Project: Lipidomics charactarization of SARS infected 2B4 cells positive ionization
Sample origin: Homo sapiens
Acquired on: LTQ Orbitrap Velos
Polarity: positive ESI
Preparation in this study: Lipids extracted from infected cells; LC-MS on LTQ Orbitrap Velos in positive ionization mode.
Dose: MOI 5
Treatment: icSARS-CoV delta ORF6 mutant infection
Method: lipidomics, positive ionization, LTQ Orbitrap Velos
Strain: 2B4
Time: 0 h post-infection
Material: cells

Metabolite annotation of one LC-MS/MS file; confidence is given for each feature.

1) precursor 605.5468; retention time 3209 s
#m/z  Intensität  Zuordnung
95.085  66  C7H11+
97.101  34  C7H13+
109.101  47  C8H13+
111.116  19  C8H15+
121.101  27  C9H13+
123.116  23  C9H15+
135.116  30  C10H15+
149.132  13  C11H17+
265.251  24  C18H33O+
605.546  100  C39H73O4+ (precursor)
Assignment: Likely formula C39H74O5 ([M+H-H2O]+, ion C39H73O4+). Likely class: Glycerolipids.

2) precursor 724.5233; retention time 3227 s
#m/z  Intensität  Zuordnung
95.085  20  C7H11+
105.069  19  C8H9+
119.085  32  C9H11+
121.100  21  C9H13+
129.054  23  C6H9O3+
133.100  22  C10H13+
203.178  31  C15H23+
266.283  56  C18H36N+
361.271  100  C23H37O3+
364.259  74  C18H39NO4P+
Assignment: The ion is C41H75NO7P+. Likely class: Glycerophospholipids.

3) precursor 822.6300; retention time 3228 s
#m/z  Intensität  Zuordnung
124.999  2
184.072  100  C5H15NO4P+
185.076  2
822.638  28  C48H89NO7P+ (precursor)
Assignment: Likely formula C48H88NO7P ([M+H]+, ion C48H89NO7P+). Likely class: Glycerophospholipids.

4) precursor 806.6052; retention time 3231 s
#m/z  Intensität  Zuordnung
93.070  7  C7H9+
95.085  9  C7H11+
119.085  7  C9H11+
121.101  7  C9H13+
133.101  7  C10H13+
184.073  100  C5H15NO4P+
322.345  17  C22H44N+
361.272  6  C23H37O3+
387.287  84  C25H39O3+
420.322  25  C22H47NO4P+
Assignment: The ion is C47H85NO7P+. Likely class: Glycerophospholipids.

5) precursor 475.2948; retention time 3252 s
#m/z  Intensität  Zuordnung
251.045  13  C12H12O4P+
307.108  63  C16H20O4P+
363.170  100  C20H28O4P+
419.232  35  C24H36O4P+ loss of C4H8
Assignment: Likely formula C28H43O4P ([M+H]+, ion C28H44O4P+). Likely class: Organic phosphoric acids and derivatives.
Chance of each structure for C28H43O4P [M+H]+: bis(2,4-ditert-butylphenyl) hydrogen phosphate, CC(C)(C)c1ccc(OP(=O)(O)Oc2ccc(C(C)(C)C)cc2C(C)(C)C)c(C(C)(C)C)c1 0.36 | not listed 0.64

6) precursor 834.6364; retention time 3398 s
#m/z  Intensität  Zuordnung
95.085  8  C7H11+
119.085  9  C9H11+
129.054  6  C6H9O3+
133.101  7  C10H13+
184.072  100  C5H15NO4P+
185.076  8
203.178  11  C15H23+
361.271  43  C23H37O3+
376.392  16  C26H50N+
474.368  26  C26H53NO4P+
Assignment: The ion is C49H89NO7P+. Likely class: Glycerophospholipids.

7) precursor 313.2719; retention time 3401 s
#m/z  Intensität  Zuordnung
95.085  13  C7H11+
97.101  4  C7H13+
103.075  2  C5H11O2+
109.101  9  C8H13+
111.116  1  C8H15+
123.116  5  C9H15+
137.132  2  C10H17+
239.236  4  C16H31O+ loss of C3H6O2
257.246  12  C16H33O2+ loss of C3H4O
313.272  100  C19H37O3+ (precursor)
Assignment: The ion is C19H37O3+. Likely class: Glycerolipids.

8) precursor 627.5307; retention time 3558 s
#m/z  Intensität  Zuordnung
91.054  18  C7H7+
93.069  14  C7H9+
95.085  37  C7H11+
105.069  16  C8H9+
109.101  21  C8H13+
119.085  25  C9H11+
133.101  20  C10H13+
203.178  17  C15H23+
341.303  100  C21H41O3+
627.532  23  C41H71O4+ (precursor)
Assignment: Likely formula C41H72O5 ([M+H-H2O]+, ion C41H71O4+). Likely class: Glycerolipids.

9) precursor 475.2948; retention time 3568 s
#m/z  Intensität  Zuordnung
251.046  15  C12H12O4P+
307.108  69  C16H20O4P+
363.170  100  C20H28O4P+
376.391  16
377.395  16
419.232  33  C24H36O4P+ loss of C4H8
Assignment: Likely formula C28H43O4P ([M+H]+, ion C28H44O4P+). Likely class: Organic phosphoric acids and derivatives.
Chance of each structure for C28H43O4P [M+H]+: bis(2,4-ditert-butylphenyl) hydrogen phosphate, CC(C)(C)c1ccc(OP(=O)(O)Oc2ccc(C(C)(C)C)cc2C(C)(C)C)c(C(C)(C)C)c1 0.35 | not listed 0.65

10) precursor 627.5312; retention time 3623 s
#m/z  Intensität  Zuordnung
91.054  19  C7H7+
93.069  14  C7H9+
95.085  38  C7H11+
105.069  15  C8H9+
109.101  22  C8H13+
119.085  25  C9H11+
133.100  17  C10H13+
203.178  17  C15H23+
341.303  100  C21H41O3+
627.531  22  C41H71O4+ (precursor)
Assignment: Likely formula C41H72O5 ([M+H-H2O]+, ion C41H71O4+). Likely class: Glycerolipids.

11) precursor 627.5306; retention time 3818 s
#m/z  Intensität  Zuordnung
91.054  24  C7H7+
93.070  14  C7H9+
95.085  41  C7H11+
105.069  19  C8H9+
109.101  24  C8H13+
119.085  27  C9H11+
133.101  22  C10H13+
203.178  20  C15H23+
341.303  100  C21H41O3+
627.531  19  C41H71O4+ (precursor)
Assignment: Likely formula C41H72O5 ([M+H-H2O]+, ion C41H71O4+). Likely class: Glycerolipids.

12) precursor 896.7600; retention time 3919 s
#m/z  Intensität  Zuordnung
549.487  29  C35H65O4+
550.490  86
551.471  73
597.488  11
599.494  26
623.487  6
625.529  8
651.534  7  C43H71O4+
861.714  6
879.747  100
Assignment: [M+NH4]+ of TG 54:6, C57H98O6 (rule-based lipid annotation).

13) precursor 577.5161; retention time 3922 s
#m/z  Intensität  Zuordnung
95.085  100  C7H11+
97.101  47  C7H13+
109.101  68  C8H13+
111.116  19  C8H15+
121.101  35  C9H13+
123.116  39  C9H15+
135.116  39  C10H15+
137.132  17  C10H17+
265.251  21  C18H33O+
577.515  72  C37H69O4+ (precursor)
Assignment: The ion is C37H69O4+. Likely class: Glycerolipids.

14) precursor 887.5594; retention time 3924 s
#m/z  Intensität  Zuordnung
95.085  3
184.072  29  C9H12O4+•
185.076  3
265.009  4
283.017  100  C6H13NaO9P+
341.304  4
605.547  19
627.530  5
Assignment: Likely formula C45H85O13P ([M+Na]+, ion C45H85NaO13P+). Likely class: Glycerophospholipids.

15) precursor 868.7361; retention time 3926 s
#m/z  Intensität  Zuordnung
95.085  29  C7H11+
109.101  19  C8H13+
123.116  14  C9H15+
131.085  10  C10H11+
211.204  11  C14H27O+
239.236  9  C16H31O+
293.225  8  C22H29+
523.469  100  C33H63O4+
595.469  19  C39H63O4+
623.499  18  C41H67O4+
Assignment: [M+NH4]+ of TG 52:6, C55H94O6 (rule-based lipid annotation).

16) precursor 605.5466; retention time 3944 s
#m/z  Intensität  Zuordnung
95.085  64  C7H11+
97.101  35  C7H13+
109.101  42  C8H13+
111.116  20  C8H15+
121.101  23  C9H13+
123.116  21  C9H15+
135.116  25  C10H15+
149.132  10  C11H17+
265.251  23  C18H33O+
605.547  100  C39H73O4+ (precursor)
Assignment: The ion is C39H73O4+. Likely class: Glycerolipids.

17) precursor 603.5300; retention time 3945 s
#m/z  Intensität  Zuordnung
95.085  76  C7H11+
97.101  37  C7H13+
109.101  53  C8H13+
111.116  16  C8H15+
121.101  40  C9H13+
123.116  27  C9H15+
135.116  42  C10H15+
149.132  20  C11H17+
265.251  33  C18H33O+
603.532  100  C39H71O4+ (precursor)
Assignment: Likely formula C39H72O5 ([M+H-H2O]+, ion C39H71O4+). Likely class: Glycerolipids.

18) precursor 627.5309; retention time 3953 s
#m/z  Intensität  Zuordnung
91.054  19  C7H7+
93.069  14  C7H9+
95.085  40  C7H11+
105.069  18  C8H9+
109.101  22  C8H13+
119.085  25  C9H11+
133.100  20  C10H13+
203.178  18  C15H23+
341.303  100  C21H41O3+
627.531  23  C41H71O4+ (precursor)
Assignment: Likely formula C41H72O5 ([M+H-H2O]+, ion C41H71O4+). Likely class: Glycerolipids.

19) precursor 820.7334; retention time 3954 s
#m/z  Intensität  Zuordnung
95.085  26  C7H11+
109.101  20  C8H13+
121.101  16  C9H13+
135.116  15  C10H15+
184.072  49
265.251  19  C18H33O+
521.454  100  C33H61O4+
549.484  80  C35H65O4+
575.500  56  C37H67O4+
603.532  16  C39H71O4+
Assignment: Lipid: TG 48:2 (C51H94O6, [M+NH4]+).

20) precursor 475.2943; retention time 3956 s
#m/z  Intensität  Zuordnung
251.046  18  C12H12O4P+
307.107  61  C16H20O4P+
363.170  100  C20H28O4P+
419.232  41  C24H36O4P+ loss of C4H8
Assignment: Likely formula C28H43O4P ([M+H]+, ion C28H44O4P+). Likely class: Organic phosphoric acids and derivatives.
Chance of each structure for C28H43O4P [M+H]+: bis(2,4-ditert-butylphenyl) hydrogen phosphate, CC(C)(C)c1ccc(OP(=O)(O)Oc2ccc(C(C)(C)C)cc2C(C)(C)C)c(C(C)(C)C)c1 0.36 | not listed 0.64

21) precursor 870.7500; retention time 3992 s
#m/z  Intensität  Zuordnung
95.085  54  C7H11+
109.101  38  C8H13+
131.085  30  C10H11+
184.072  74
201.162  29  C15H21+
239.235  22  C16H31O+
313.272  64  C19H37O3+
523.469  49  C33H63O4+
551.501  100  C35H67O4+
597.485  29  C39H65O4+
Assignment: Lipid: TG 52:5 (C55H96O6, [M+NH4]+).

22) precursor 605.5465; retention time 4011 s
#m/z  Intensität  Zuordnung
95.085  100  C7H11+
97.101  57  C7H13+
109.101  69  C8H13+
111.116  26  C8H15+
121.100  40  C9H13+
123.116  33  C9H15+
135.116  39  C10H15+
149.132  20  C11H17+
265.251  27  C18H33O+
605.546  86  C39H73O4+ (precursor)
Assignment: Likely formula C39H74O5 ([M+H-H2O]+, ion C39H73O4+). Likely class: Glycerolipids.

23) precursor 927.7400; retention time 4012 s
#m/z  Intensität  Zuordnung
91.054  36  C7H7+
93.069  35  C7H9+
95.085  100  C7H11+
109.101  69  C8H13+
121.101  39  C9H13+
135.116  35  C10H15+
577.516  80
645.482  54
671.496  49  C43H68NaO4+
927.733  72  C59H100NaO6+ (precursor)
Assignment: Ion formula probably C59H100NaO6+.

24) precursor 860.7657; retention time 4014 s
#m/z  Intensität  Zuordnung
547.476  5
561.496  100
563.506  14
575.503  79  C37H67O4+
587.518  9
589.519  90
601.535  9  C36H73O6+
603.543  22
825.756  4
843.770  46
Assignment: The ion is C54H102NO6+. Likely class: Glycerolipids.

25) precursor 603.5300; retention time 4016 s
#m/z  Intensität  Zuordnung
95.085  70  C7H11+
97.101  34  C7H13+
109.101  48  C8H13+
111.116  21  C8H15+
121.101  46  C9H13+
123.116  22  C9H15+
135.116  48  C10H15+
149.132  24  C11H17+
265.251  43  C18H33O+
603.531  100  C39H71O4+ (precursor)
Assignment: Likely formula C39H72O5 ([M+H-H2O]+, ion C39H71O4+). Likely class: Glycerolipids.

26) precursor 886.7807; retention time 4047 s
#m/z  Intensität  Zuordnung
95.085  55  C7H11+
109.101  36  C8H13+
121.100  32  C9H13+
184.072  100
283.018  51
563.500  52  C36H67O4+
587.499  42  C38H67O4+
589.516  35  C38H69O4+
601.516  39  C39H69O4+
613.514  37  C40H69O4+
Assignment: Lipid: TG 53:4 (C56H100O6, [M+NH4]+).

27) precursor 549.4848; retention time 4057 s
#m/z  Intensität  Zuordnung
95.085  100  C7H11+
97.101  43  C7H13+
109.101  70  C8H13+
111.116  24  C8H15+
121.101  43  C9H13+
123.116  40  C9H15+
135.116  42  C10H15+
137.132  22  C10H17+
149.132  21  C11H17+
549.485  100  C35H65O4+ (precursor)
Assignment: The ion is C35H65O4+. Likely class: Glycerolipids.

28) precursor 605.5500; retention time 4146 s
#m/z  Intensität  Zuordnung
93.069  22  C7H9+
95.085  100  C7H11+
97.101  41  C7H13+
107.085  17  C8H11+
109.101  58  C8H13+
111.116  17  C8H15+
121.100  42  C9H13+
123.116  24  C9H15+
135.116  32  C10H15+
149.132  14  C11H17+
Assignment: The ion is C39H73O4+. Likely class: Glycerolipids.

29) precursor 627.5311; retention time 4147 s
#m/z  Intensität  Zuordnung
91.054  21  C7H7+
93.069  15  C7H9+
95.085  42  C7H11+
105.069  18  C8H9+
109.101  21  C8H13+
119.085  26  C9H11+
133.100  19  C10H13+
203.178  17  C15H23+
341.303  100  C21H41O3+
627.531  22  C41H71O4+ (precursor)
Assignment: Likely formula C41H72O5 ([M+H-H2O]+, ion C41H71O4+). Likely class: Glycerolipids.

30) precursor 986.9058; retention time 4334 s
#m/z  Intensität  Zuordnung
95.085  14  C7H11+
109.101  10  C8H13+
121.101  9  C9H13+
123.116  8  C9H15+
135.117  15  C10H15+
149.132  9  C11H17+
265.251  24  C18H33O+
349.342  12
603.532  37  C39H71O4+
687.624  100  C45H83O4+
Assignment: [M+NH4]+ of TG 60:3, C63H116O6 (rule-based lipid annotation).

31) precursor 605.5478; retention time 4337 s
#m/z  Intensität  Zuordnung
93.070  18  C7H9+
95.085  100  C7H11+
97.101  47  C7H13+
107.085  17  C8H11+
109.101  59  C8H13+
111.116  16  C8H15+
121.101  37  C9H13+
123.116  26  C9H15+
135.116  34  C10H15+
149.132  17  C11H17+
Assignment: The ion is C39H73O4+. Likely class: Glycerolipids.

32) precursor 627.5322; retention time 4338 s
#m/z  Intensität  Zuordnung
91.054  22  C7H7+
93.069  14  C7H9+
95.085  39  C7H11+
105.069  16  C8H9+
109.101  24  C8H13+
119.085  23  C9H11+
133.100  20  C10H13+
203.178  17  C15H23+
341.303  100  C21H41O3+
627.531  20  C41H71O4+ (precursor)
Assignment: Likely formula C41H72O5 ([M+H-H2O]+, ion C41H71O4+). Likely class: Glycerolipids.

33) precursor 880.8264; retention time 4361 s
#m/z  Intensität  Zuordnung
95.085  20  C7H11+
97.101  12  C7H13+
109.101  15  C8H13+
123.116  11  C9H15+
184.072  11
239.236  12  C16H31O+
551.500  44  C35H67O4+
579.531  100  C37H71O4+
607.563  99  C39H75O4+
635.595  15  C41H79O4+
Assignment: triacylglycerol; TG 52:0; C55H106O6; [M+NH4]+.

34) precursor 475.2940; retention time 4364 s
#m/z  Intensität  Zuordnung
137.001  4
155.009  5
251.045  60  C12H12O4P+
291.240  4
307.107  100  C16H20O4P+
363.169  95  C20H28O4P+
392.854  3
395.194  3
419.231  62  C24H36O4P+ loss of C4H8
463.391  4
Assignment: Likely formula C28H43O4P ([M+H]+, ion C28H44O4P+). Likely class: Organic phosphoric acids and derivatives.
Chance of each structure for C28H43O4P [M+H]+: bis(2,4-ditert-butylphenyl) hydrogen phosphate, CC(C)(C)c1ccc(OP(=O)(O)Oc2ccc(C(C)(C)C)cc2C(C)(C)C)c(C(C)(C)C)c1 0.35 | not listed 0.65

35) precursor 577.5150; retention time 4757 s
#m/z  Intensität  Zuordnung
95.085  72  C7H11+
97.101  31  C7H13+
109.101  47  C8H13+
111.116  15  C8H15+
121.100  23  C9H13+
123.116  25  C9H15+
135.116  25  C10H15+
149.132  14  C11H17+
265.251  21  C18H33O+
577.516  100  C37H69O4+ (precursor)
Assignment: The ion is C37H69O4+. Likely class: Glycerolipids.

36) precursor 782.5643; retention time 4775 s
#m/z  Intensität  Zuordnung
146.981  22  C2H5NaO4P+
184.072  100
577.518  8  C37H69O4+
599.498  13
Assignment: The ion is C42H82NNaO8P+. Likely class: Glycerophospholipids.

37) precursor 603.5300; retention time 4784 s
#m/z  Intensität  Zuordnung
95.085  89  C7H11+
97.101  36  C7H13+
109.101  58  C8H13+
111.116  21  C8H15+
121.101  48  C9H13+
123.116  32  C9H15+
135.116  42  C10H15+
149.132  27  C11H17+
265.251  33  C18H33O+
603.531  100  C39H71O4+ (precursor)
Assignment: Likely formula C39H72O5 ([M+H-H2O]+, ion C39H71O4+). Likely class: Glycerolipids.

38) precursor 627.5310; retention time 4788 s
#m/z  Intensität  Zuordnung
91.054  20  C7H7+
93.070  14  C7H9+
95.085  34  C7H11+
105.069  17  C8H9+
109.101  18  C8H13+
119.085  23  C9H11+
133.100  16  C10H13+
203.178  17  C15H23+
341.303  100  C21H41O3+
627.531  19  C41H71O4+ (precursor)
Assignment: Likely formula C41H72O5 ([M+H-H2O]+, ion C41H71O4+). Likely class: Glycerolipids.
